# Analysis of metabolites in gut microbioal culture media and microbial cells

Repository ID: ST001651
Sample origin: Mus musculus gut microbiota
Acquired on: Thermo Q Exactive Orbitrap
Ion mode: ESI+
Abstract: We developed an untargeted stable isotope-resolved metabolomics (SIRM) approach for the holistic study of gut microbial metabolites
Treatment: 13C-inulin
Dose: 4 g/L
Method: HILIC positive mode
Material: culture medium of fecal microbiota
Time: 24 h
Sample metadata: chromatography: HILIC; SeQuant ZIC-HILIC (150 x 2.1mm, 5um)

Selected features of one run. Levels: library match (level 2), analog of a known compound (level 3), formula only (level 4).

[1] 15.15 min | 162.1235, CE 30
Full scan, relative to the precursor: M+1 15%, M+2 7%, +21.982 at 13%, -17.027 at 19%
{"mzs": [70.066, 72.081, 74.088, 75.092, 84.081, 86.061, 87.083, 91.115, 92.118, 100.022, 100.076, 102.092, 113.071, 119.118, 128.071, 130.086, 144.081, 144.102, 145.097, 146.027, 146.081, 162.123], "intensities": [100.0, 55.1, 28.8, 18.0, 48.2, 26.9, 15.9, 62.6, 16.5, 15.7, 15.7, 47.9, 17.1, 37.4, 39.9, 40.3, 32.8, 29.9, 86.4, 40.6, 36.3, 38.0], "ann": ["C4H8N+ loss of C2H8N2O2", "C4H10N+ loss of C2H6N2O2", "", "C3H11N2+ loss of C3H5NO2", "C5H10N+ loss of CH6N2O2", "C4H8NO+ loss of C2H8N2O", "", "", "", "", "C5H10NO+ loss of CH6N2O", "C5H12NO+ loss of CH4N2O", "C5H9N2O+ loss of CH7NO", "C5H15N2O+ loss of HNCO", "", "", "", "", "C6H13N2O2+ loss of NH3", "", "", "C6H16N3O2+ (precursor)"]}
Call: Composition C6H16N3O2+; not identified further. Estimated probability 0.96.

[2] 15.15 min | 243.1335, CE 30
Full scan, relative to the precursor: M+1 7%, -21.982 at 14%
{"mzs": [61.060, 70.066, 72.081, 84.081, 99.092, 111.067, 113.082, 115.087, 119.119, 123.092, 129.102, 153.102, 171.113, 182.139, 183.113, 200.176, 209.092, 225.123, 226.107, 226.118, 226.129, 243.134], "intensities": [2.7, 5.3, 16.3, 8.5, 4.5, 3.2, 3.9, 2.4, 2.4, 5.3, 8.2, 17.1, 7.3, 6.1, 4.4, 4.0, 7.3, 2.5, 3.3, 9.1, 9.1, 100.0], "ann": ["", "C4H8N+", "C4H10N+", "C5H10N+", "C5H11N2+", "", "", "C5H11N2O+", "", "C7H11N2+", "C6H13N2O+", "C8H13N2O+ loss of C3H6O3", "C8H15N2O2+ loss of C3H4O2", "", "C9H15N2O2+ loss of C2H4O2", "", "C10H13N2O3+ loss of CH6O", "C11H17N2O3+ loss of H2O", "C11H16NO4+ loss of NH3", "", "", "C11H19N2O4+ (precursor)"]}
Call: Composition C11H19N2O4+; not identified further. Estimated probability 0.93.

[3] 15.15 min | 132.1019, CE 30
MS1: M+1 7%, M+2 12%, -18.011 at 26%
{"mzs": [55.055, 70.066, 72.081, 83.043, 86.097, 110.072, 114.092, 115.087, 116.071, 116.098, 125.071], "intensities": [11.5, 100.0, 12.4, 3.2, 46.2, 7.6, 6.9, 11.7, 81.3, 14.8, 4.6], "ann": ["C4H7+ loss of C2H7NO2", "C4H8N+ loss of C2H6O2", "C4H10N+ loss of C2H4O2", "", "C5H12N+ loss of CH2O2", "", "C6H12NO+ loss of H2O", "", "C5H10NO2+ loss of CH4", "", ""]}
Call: Likely formula C6H13NO2 ([M+H]+, ion C6H14NO2+). Class: Carboxylic acids and derivatives. Estimated probability 0.94.
Possible structures for C6H13NO2 [M+H]+ (probability): 37% Leucine, CC(C)CC(N)C(=O)O; 8% Isoleucine, CCC(C)C(N)C(=O)O; 55% something else

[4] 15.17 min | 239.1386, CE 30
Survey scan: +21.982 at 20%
{"mzs": [56.050, 57.071, 70.066, 72.081, 84.081, 89.060, 116.071, 122.939, 129.102, 130.086, 151.984, 171.113, 176.107, 181.097, 193.133, 194.118, 194.137, 212.128, 221.128, 222.133, 223.108, 239.139], "intensities": [10.9, 3.6, 9.4, 9.2, 22.3, 3.5, 4.6, 3.5, 24.5, 4.8, 4.2, 3.9, 7.9, 6.0, 100.0, 5.6, 12.6, 9.7, 20.1, 4.3, 4.9, 61.6], "ann": ["C3H6N+", "", "C4H8N+", "C4H10N+", "C5H10N+", "", "C5H10NO2+", "", "C6H13N2O+", "C6H12NO2+", "", "", "C11H14NO+ loss of CH5NO2", "C9H13N2O2+ loss of C3H6O", "C11H17N2O+ loss of CH2O2", "C11H16NO2+ loss of CH3NO", "", "C11H18NO3+ loss of HCN", "C12H17N2O2+ loss of H2O", "", "C11H15N2O3+ loss of CH4", "C12H19N2O3+ (precursor)"]}
Call: Composition C12H19N2O3+; not identified further. Estimated probability 0.98.

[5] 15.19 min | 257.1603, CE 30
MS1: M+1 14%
{"mzs": [72.081, 84.045, 84.081, 129.102, 130.105, 139.086, 195.113, 222.123, 223.107, 224.111, 239.150, 240.134, 241.138, 257.160], "intensities": [4.6, 3.3, 14.9, 100.0, 6.5, 3.6, 8.4, 21.2, 34.0, 4.4, 19.1, 43.2, 5.5, 36.7], "ann": ["C4H10N+", "", "C5H10N+", "C6H13N2O+", "", "", "C10H15N2O2+ loss of CH6N2O", "C11H16N3O2+ loss of H2O + NH3", "", "", "C11H19N4O2+ loss of H2O", "C11H18N3O3+ loss of NH3", "", "C11H21N4O3+ (precursor)"]}
Call: Composition C11H21N4O3+; not identified further. Class: Carboxylic acids and derivatives. Estimated probability 0.99.
Possible structures (probability): 6% NCCCCC1NC(=O)C(CCC(N)=O)NC1=O as [M+H]+ (in silico); 5% NC(=O)CCC(N)C(=O)NC1CCCCNC1=O as [M+H]+ (in silico); 4% Gln-Lys, NCCCCC(NC(=O)C(N)CCC(N)=O)C(=O)O as [M+H-H2O]+; 85% something else

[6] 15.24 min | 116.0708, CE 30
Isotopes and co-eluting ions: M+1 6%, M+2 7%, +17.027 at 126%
{"mzs": [70.066, 71.069, 72.081, 100.076, 100.112, 114.055, 114.091, 116.071], "intensities": [100.0, 5.3, 23.9, 10.4, 3.7, 7.5, 7.3, 33.1], "ann": ["C4H8N+ loss of CH2O2", "", "C4H10N+ loss of CO2", "", "", "", "", "C5H10NO2+ (precursor)"]}
Call: Likely formula C5H9NO2 ([M+H]+, ion C5H10NO2+). Estimated probability 0.92.
Possible structures for C5H9NO2 [M+H]+ (probability): 6% Proline, O=C(O)C1CCCN1; 4% 2-(prop-1-enylamino)acetic acid, CC=CNCC(=O)O; 90% something else

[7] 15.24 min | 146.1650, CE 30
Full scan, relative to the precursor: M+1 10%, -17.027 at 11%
{"mzs": [58.066, 72.081, 73.085, 75.092, 84.081, 100.022, 100.112, 112.112, 129.139, 130.086, 144.081, 146.165], "intensities": [5.5, 100.0, 4.7, 9.9, 7.6, 5.5, 12.5, 21.8, 23.4, 3.3, 3.1, 28.7], "ann": ["C3H8N+ loss of C4H12N2", "C4H10N+ from *CCCCN", "", "C3H11N2+ loss of C4H9N", "", "", "", "", "C7H17N2+ loss of NH3", "", "", "C7H20N3+ (precursor)"]}
Call: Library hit: spermidine; C7H19N3; [M+H]+; NCCCCNCCCN. Class: Organonitrogen compounds.

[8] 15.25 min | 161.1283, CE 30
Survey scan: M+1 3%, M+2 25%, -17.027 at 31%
{"mzs": [70.066, 72.081, 73.085, 74.088, 84.081, 85.085, 87.083, 91.114, 98.097, 100.076, 102.092, 119.118, 130.086, 131.090, 142.087, 144.081, 144.102, 145.097, 145.105, 146.027, 146.081, 161.128], "intensities": [88.6, 43.0, 5.6, 19.1, 73.0, 9.1, 8.7, 39.6, 5.8, 7.0, 12.0, 7.8, 100.0, 5.9, 8.9, 19.3, 68.4, 20.3, 7.0, 7.6, 5.4, 28.5], "ann": ["C4H8N+ loss of C3H9NO2", "C4H10N+ loss of C3H7NO2", "", "", "C5H10N+ loss of C2H7NO2", "", "", "", "C6H12N+ loss of CH5NO2", "C5H10NO+ loss of C2H7NO", "C5H12NO+ loss of C2H5NO", "C5H15N2O+ loss of C2H2O", "C6H12NO2+ loss of CH5N", "", "", "", "C7H14NO2+ loss of NH3", "C6H13N2O2+ loss of CH4", "", "", "", "C7H17N2O2+ (precursor)"]}
Call: Composition C7H17N2O2+; not identified further. Class: Carboxylic acids and derivatives. Estimated probability 1.00.

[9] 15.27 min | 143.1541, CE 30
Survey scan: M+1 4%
{"mzs": [55.055, 58.066, 60.045, 70.066, 72.081, 83.086, 84.045, 84.081, 85.065, 86.097, 95.049, 96.081, 98.060, 98.097, 100.112, 101.116, 120.024, 123.055, 125.107, 126.092, 141.066, 143.154], "intensities": [5.5, 4.0, 5.0, 7.5, 63.8, 3.5, 4.7, 19.2, 11.4, 5.1, 3.2, 3.4, 6.2, 10.7, 100.0, 5.7, 10.7, 8.7, 3.5, 3.4, 4.3, 12.1], "ann": ["C4H7+ loss of C4H12N2", "C3H8N+ loss of C5H11N", "", "C4H8N+ loss of C4H11N", "C4H10N+ loss of C4H9N", "", "", "C5H10N+ loss of C3H9N", "", "C5H12N+ loss of C3H7N", "", "", "", "C6H12N+ loss of C2H7N", "C6H14N+ loss of C2H5N", "", "", "", "", "", "", "C8H19N2+ (precursor)"]}
Call: Composition C8H19N2+; not identified further. Estimated probability 0.99.

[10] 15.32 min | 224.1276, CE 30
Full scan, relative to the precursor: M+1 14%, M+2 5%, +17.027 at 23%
{"mzs": [58.066, 60.082, 70.066, 72.081, 79.055, 84.081, 85.077, 85.085, 86.097, 93.070, 95.061, 96.064, 121.065, 130.086, 165.054, 166.058, 178.061, 178.123, 179.118, 207.112, 222.112, 224.128], "intensities": [14.8, 8.3, 3.6, 7.1, 4.1, 44.0, 3.4, 1.5, 2.8, 11.3, 38.8, 1.6, 14.6, 32.1, 45.1, 5.9, 10.2, 2.3, 7.3, 1.4, 2.7, 100.0], "ann": ["C3H8N+", "C3H10N+", "C4H8N+", "C4H10N+", "C6H7+", "C5H10N+", "", "", "C5H12N+", "C7H9+", "", "", "C8H9O+", "C6H12NO2+ loss of C6H6O", "C9H9O3+ loss of C3H9N", "", "", "C11H16NO+ loss of CH2O2", "", "", "", "C12H18NO3+ (precursor)"]}
Call: Composition C12H18NO3+; not identified further. Estimated probability 0.99.

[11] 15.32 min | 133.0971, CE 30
{"mzs": [55.055, 69.071, 70.066, 71.069, 72.081, 74.052, 83.043, 86.097, 87.100, 88.076, 110.071, 114.091, 115.087, 116.071, 116.098, 117.074, 125.071, 133.097], "intensities": [16.3, 4.3, 100.0, 4.0, 23.0, 3.2, 4.2, 96.7, 5.6, 4.3, 9.3, 6.3, 11.7, 71.2, 27.3, 5.4, 6.7, 5.2], "ann": ["C4H7+ loss of CH6N2O2", "", "C4H8N+ loss of CH5NO2", "", "C4H10N+ loss of CH3NO2", "", "", "", "", "C4H10NO+ loss of CH3NO", "", "", "C5H11N2O+ loss of H2O", "C5H10NO2+ loss of NH3", "", "", "", "C5H13N2O2+ (precursor)"]}
Call: Composition C5H13N2O2+; not identified further. Class: Carboxylic acids and derivatives. Estimated probability 1.00.
Possible structures for C5H12N2O2 [M+H]+ (probability): 17% Ornithine, NCCCC(N)C(=O)O; 4% (2-amino-2-methylpropyl) carbamate, CC(C)(N)COC(N)=O; 79% something else

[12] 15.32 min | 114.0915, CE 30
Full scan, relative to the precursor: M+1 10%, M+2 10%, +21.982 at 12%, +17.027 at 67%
{"mzs": [55.055, 58.066, 68.050, 69.071, 70.066, 72.081, 95.061, 96.081, 97.065, 97.076, 98.097, 112.076, 112.087, 112.112, 114.091], "intensities": [6.4, 5.4, 16.5, 5.4, 100.0, 58.3, 12.0, 28.0, 4.8, 6.2, 7.0, 3.4, 4.5, 3.2, 48.6], "ann": ["C4H7+ loss of C2H5NO", "C3H8N+ loss of C3H4O", "C4H6N+ loss of C2H6O", "C5H9+ loss of CH3NO", "C4H8N+ loss of C2H4O", "C4H10N+ loss of C2H2O", "", "C6H10N+ loss of H2O", "C6H9O+ loss of NH3", "", "", "", "", "", "C6H12NO+ (precursor)"]}
Call: Composition C6H12NO+; not identified further. Estimated probability 1.00.

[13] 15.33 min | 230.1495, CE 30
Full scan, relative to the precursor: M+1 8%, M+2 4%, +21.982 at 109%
{"mzs": [72.081, 84.081, 129.102, 139.086, 141.066, 158.027, 167.118, 169.097, 186.123, 195.113, 212.139, 213.123, 214.127, 228.145, 228.170, 230.149], "intensities": [6.1, 3.8, 9.4, 9.6, 6.5, 3.8, 5.6, 31.7, 12.1, 16.6, 4.4, 100.0, 10.9, 3.3, 3.0, 74.5], "ann": ["C4H10N+", "", "C6H13N2O+", "C7H11N2O+ loss of C3H9NO2", "C6H9N2O2+ loss of C4H11NO", "", "C9H15N2O+ loss of CH5NO2", "C8H13N2O2+ loss of C2H7NO", "C8H16N3O2+ loss of C2H4O", "C10H15N2O2+ loss of H2O + NH3", "C10H18N3O2+ loss of H2O", "C10H17N2O3+ loss of NH3", "", "", "", "C10H20N3O3+ (precursor)"]}
Call: Likely formula C10H19N3O3 ([M+H]+, ion C10H20N3O3+). Estimated probability 0.89.
Possible structures for C10H19N3O3 [M+H]+ (probability): 15% CC(O)C1NC(=O)C(CCCCN)NC1=O (in silico); 85% something else

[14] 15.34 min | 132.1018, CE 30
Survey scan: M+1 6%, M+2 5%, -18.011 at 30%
{"mzs": [55.055, 69.071, 70.066, 72.081, 74.052, 84.045, 86.097, 87.100, 88.076, 110.071, 114.091, 115.087, 116.071, 116.098, 125.071, 132.102], "intensities": [8.7, 3.5, 66.6, 20.3, 3.3, 6.0, 100.0, 5.4, 7.8, 5.5, 11.0, 7.4, 49.2, 21.2, 4.7, 4.4], "ann": ["C4H7+ loss of C2H7NO2", "", "C4H8N+ loss of C2H6O2", "C4H10N+ loss of C2H4O2", "", "C4H6NO+ loss of C2H8O", "C5H12N+ loss of CH2O2", "", "C4H10NO+ loss of C2H4O", "", "C6H12NO+ loss of H2O", "", "C5H10NO2+ loss of CH4", "", "", "C6H14NO2+ (precursor)"]}
Call: Likely formula C6H13NO2 ([M+H]+, ion C6H14NO2+). Class: Carboxylic acids and derivatives. Estimated probability 0.93.
Possible structures for C6H13NO2 [M+H]+ (probability): 37% Leucine, CC(C)CC(N)C(=O)O; 8% Isoleucine, CCC(C)C(N)C(=O)O; 55% something else

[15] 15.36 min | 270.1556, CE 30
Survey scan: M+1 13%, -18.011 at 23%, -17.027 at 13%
{"mzs": [60.056, 70.066, 72.081, 84.081, 86.060, 110.071, 193.097, 194.100, 210.123, 211.107, 212.095, 235.119, 252.145, 253.149, 270.156], "intensities": [8.6, 5.6, 11.4, 7.8, 4.6, 5.8, 65.1, 6.7, 11.6, 11.5, 6.1, 23.6, 100.0, 10.9, 39.3], "ann": ["", "C4H8N+", "C4H10N+", "C5H10N+", "C4H8NO+", "C5H8N3+", "C10H13N2O2+ loss of CH7N3O", "", "C10H16N3O2+ loss of CH4N2O", "C10H15N2O3+ loss of CH5N3", "", "C11H15N4O2+ loss of H2O + NH3", "C11H18N5O2+ loss of H2O", "", "C11H20N5O3+ (precursor)"]}
Call: Ion formula probably C11H20N5O3+. Estimated probability 0.56.
Possible structures for C11H19N5O3 [M+H]+ (probability): 12% N=C(N)NCCCC1NC(=O)C2(O)CCCN2C1=O (in silico); 88% something else

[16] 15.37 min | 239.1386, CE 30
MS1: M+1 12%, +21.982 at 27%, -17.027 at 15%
{"mzs": [56.050, 70.066, 72.081, 84.081, 116.071, 130.086, 151.983, 176.107, 181.097, 193.133, 194.118, 194.137, 212.128, 221.128, 239.139], "intensities": [11.1, 6.6, 7.1, 12.9, 4.1, 3.7, 4.6, 8.2, 6.5, 100.0, 5.7, 11.4, 12.6, 19.8, 75.6], "ann": ["C3H6N+", "C4H8N+", "C4H10N+", "C5H10N+", "C5H10NO2+", "", "", "C11H14NO+ loss of CH5NO2", "C9H13N2O2+ loss of C3H6O", "C11H17N2O+ loss of CH2O2", "C11H16NO2+ loss of CH3NO", "", "C11H18NO3+ loss of HCN", "C12H17N2O2+ loss of H2O", "C12H19N2O3+ (precursor)"]}
Call: Composition C12H19N2O3+; not identified further. Estimated probability 0.98.

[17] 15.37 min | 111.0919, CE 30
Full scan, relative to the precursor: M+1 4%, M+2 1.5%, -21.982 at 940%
{"mzs": [55.055, 67.055, 68.050, 69.071, 70.066, 79.055, 81.070, 82.066, 83.061, 84.081, 93.045, 93.070, 94.066, 95.061, 97.076, 109.065, 109.076, 109.101, 111.092], "intensities": [4.4, 2.3, 1.9, 2.6, 16.9, 1.7, 5.1, 2.3, 6.7, 3.0, 1.8, 4.3, 2.1, 55.4, 5.9, 3.2, 2.8, 1.9, 100.0], "ann": ["C4H7+ loss of C2H4N2", "C5H7+ loss of CH4N2", "", "C5H9+ loss of CH2N2", "C4H8N+ loss of C2H3N", "", "", "C5H8N+ loss of CH3N", "C4H7N2+ loss of C2H4", "C5H10N+ loss of HCN", "", "", "", "C5H7N2+ loss of CH4", "C5H9N2+ loss of CH2", "", "", "", "C6H11N2+ (precursor)"]}
Call: Composition C6H11N2+; not identified further. Estimated probability 1.00.

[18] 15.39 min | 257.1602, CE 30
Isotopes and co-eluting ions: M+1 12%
{"mzs": [70.066, 72.082, 84.081, 86.097, 112.087, 129.102, 130.106, 139.086, 141.000, 187.108, 188.048, 195.112, 197.128, 212.095, 215.070, 222.123, 223.108, 223.144, 239.150, 240.134, 255.164, 257.160], "intensities": [12.5, 42.5, 41.5, 18.0, 6.7, 100.0, 7.3, 9.3, 6.8, 3.4, 6.0, 12.8, 3.7, 32.8, 3.7, 16.4, 31.4, 15.1, 17.0, 37.0, 3.4, 38.1], "ann": ["C4H8N+", "C4H10N+", "C5H10N+", "C5H12N+", "C5H10N3+", "C6H13N2O+", "", "C7H11N2O+", "", "", "", "C10H15N2O2+ loss of CH6N2O", "", "", "", "C11H16N3O2+ loss of H2O + NH3", "", "", "C11H19N4O2+ loss of H2O", "C11H18N3O3+ loss of NH3", "", "C11H21N4O3+ (precursor)"]}
Call: Composition C11H21N4O3+; not identified further. Class: Carboxylic acids and derivatives. Estimated probability 0.99.
Possible structures (probability): 6% NCCCCC1NC(=O)C(CCC(N)=O)NC1=O as [M+H]+ (in silico); 5% NC(=O)CCC(N)C(=O)NC1CCCCNC1=O as [M+H]+ (in silico); 4% Gln-Lys, NCCCCC(NC(=O)C(N)CCC(N)=O)C(=O)O as [M+H-H2O]+; 85% something else

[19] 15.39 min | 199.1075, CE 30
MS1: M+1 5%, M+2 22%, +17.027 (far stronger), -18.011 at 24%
{"mzs": [69.071, 70.066, 72.081, 74.097, 84.081, 97.065, 101.108, 113.071, 115.050, 123.081, 129.102, 141.054, 143.045, 153.102, 154.159, 169.097, 171.113, 181.097, 181.122, 183.113, 197.128, 199.108], "intensities": [7.4, 13.6, 36.9, 10.9, 35.8, 6.0, 7.7, 6.0, 14.4, 35.4, 17.5, 6.0, 12.7, 8.2, 6.1, 10.9, 11.1, 20.4, 8.2, 12.9, 14.1, 100.0], "ann": ["C5H9+", "C4H8N+", "C4H10N+", "C4H12N+", "C5H10N+", "C6H9O+", "C5H13N2+ loss of C4H2O3", "C5H9N2O+ loss of C4H6O2", "C4H7N2O2+ loss of C5H8O", "C8H11O+ loss of CH4N2O2", "C6H13N2O+ loss of C3H2O2", "C7H9O3+ loss of C2H6N2", "C5H7N2O3+ loss of C4H8", "C8H13N2O+ loss of CH2O2", "", "C8H13N2O2+ loss of CH2O", "C8H15N2O2+ loss of CO", "C9H13N2O2+ loss of H2O", "", "", "", "C9H15N2O3+ (precursor)"]}
Call: Composition C9H15N2O3+; not identified further. Estimated probability 0.99.

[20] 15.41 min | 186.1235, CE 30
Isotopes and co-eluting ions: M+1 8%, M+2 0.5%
{"mzs": [84.081, 85.040, 113.035, 141.102, 169.097, 170.100, 186.124], "intensities": [3.2, 6.9, 21.4, 5.8, 100.0, 9.9, 59.8], "ann": ["", "C3H5N2O+", "C4H5N2O2+ loss of C4H11N", "C7H13N2O+ loss of CH3NO", "C8H13N2O2+ loss of NH3", "", "C8H16N3O2+ (precursor)"]}
Call: Composition C8H16N3O2+; not identified further. Estimated probability 1.00.
Possible structures for C8H15N3O2 [M+H]+ (probability): 43% NCCCCC1NC(=O)CNC1=O; 57% something else

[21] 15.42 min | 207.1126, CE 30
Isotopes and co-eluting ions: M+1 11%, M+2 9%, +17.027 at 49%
{"mzs": [57.071, 67.055, 70.066, 72.082, 84.081, 85.065, 86.061, 86.069, 120.081, 123.055, 124.059, 130.086, 191.143, 207.113], "intensities": [11.2, 22.8, 6.5, 10.5, 15.5, 100.0, 3.4, 6.9, 3.1, 35.7, 3.1, 3.2, 4.6, 69.1], "ann": ["C4H9+", "C5H7+", "C4H8N+", "C4H10N+", "C5H10N+", "C5H9O+", "", "", "", "C6H7N2O+ loss of C5H8O", "", "", "", "C11H15N2O2+ (precursor)"]}
Call: Composition C11H15N2O2+; not identified further. Estimated probability 0.99.
Possible structures for C11H14N2O2 [M+H]+ (probability): 12% N-(oxolan-2-ylmethyl)pyridine-2-carboxamide, O=C(NCC1CCCO1)c1ccccn1; 88% something else

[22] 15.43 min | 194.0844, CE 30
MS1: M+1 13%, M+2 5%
{"mzs": [71.074, 72.081, 73.085, 123.011, 135.044, 146.027, 167.070, 194.084], "intensities": [2.4, 60.4, 2.2, 16.5, 2.1, 2.2, 2.6, 100.0], "ann": ["", "C4H10N+", "", "C3H7O3S+ loss of C4H9N", "", "", "", "C7H16NO3S+ (precursor)"]}
Call: Ion formula probably C7H16NO3S+. Estimated probability 0.77.

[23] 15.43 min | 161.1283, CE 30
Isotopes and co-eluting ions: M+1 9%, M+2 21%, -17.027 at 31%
{"mzs": [70.066, 72.081, 73.085, 74.088, 75.091, 84.081, 85.085, 86.088, 87.083, 91.114, 98.097, 99.100, 100.076, 115.123, 116.107, 130.086, 131.090, 142.087, 144.081, 144.102, 146.027, 161.128], "intensities": [50.8, 100.0, 7.5, 18.1, 9.0, 91.3, 9.7, 6.8, 9.7, 46.1, 6.6, 6.5, 8.8, 6.8, 8.9, 94.6, 7.4, 10.0, 20.3, 62.0, 8.4, 35.0], "ann": ["C4H8N+ loss of C3H9NO2", "C4H10N+ loss of C3H7NO2", "", "", "", "C5H10N+ loss of C2H7NO2", "", "", "", "", "C6H12N+ loss of CH5NO2", "", "C5H10NO+ loss of C2H7NO", "C6H15N2+ loss of CH2O2", "C6H14NO+ loss of CH3NO", "C6H12NO2+ loss of CH5N", "", "", "", "C7H14NO2+ loss of NH3", "", "C7H17N2O2+ (precursor)"]}
Call: Composition C7H17N2O2+; not identified further. Class: Carboxylic acids and derivatives. Estimated probability 1.00.

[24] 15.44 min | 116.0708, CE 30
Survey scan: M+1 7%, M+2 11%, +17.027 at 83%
{"mzs": [55.055, 56.050, 57.071, 58.066, 68.050, 70.066, 71.069, 72.081, 74.079, 74.097, 98.097, 100.076, 100.112, 114.055, 114.092, 116.071], "intensities": [8.8, 4.2, 5.7, 7.6, 4.9, 100.0, 5.7, 80.8, 3.4, 3.4, 10.6, 64.8, 12.2, 9.7, 18.3, 29.8], "ann": ["C4H7+ loss of CH3NO2", "C3H6N+ loss of C2H4O2", "C4H9+ loss of CHNO2", "C3H8N+ loss of C2H2O2", "C4H6N+ loss of CH4O2", "C4H8N+ loss of CH2O2", "", "C4H10N+ loss of CO2", "", "", "", "", "", "", "", "C5H10NO2+ (precursor)"]}
Call: Likely formula C5H9NO2 ([M+H]+, ion C5H10NO2+). Estimated probability 0.94.

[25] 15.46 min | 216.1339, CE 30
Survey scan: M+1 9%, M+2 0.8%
{"mzs": [84.081, 95.050, 115.050, 129.102, 141.000, 142.004, 143.045, 158.027, 169.097, 171.113, 181.097, 199.107, 200.111, 214.091, 216.134], "intensities": [5.8, 3.1, 6.0, 4.3, 17.9, 3.0, 7.1, 10.3, 6.6, 8.1, 8.6, 100.0, 9.8, 3.6, 57.8], "ann": ["C5H10N+", "", "C4H7N2O2+", "C6H13N2O+ loss of C3H5NO2", "", "", "C5H7N2O3+ loss of C4H11N", "", "C8H13N2O2+ loss of CH5NO", "C8H15N2O2+ loss of CH3NO", "C9H13N2O2+ loss of H2O + NH3", "C9H15N2O3+ loss of NH3", "", "", "C9H18N3O3+ (precursor)"]}
Call: Composition C9H18N3O3+; not identified further. Estimated probability 0.93.
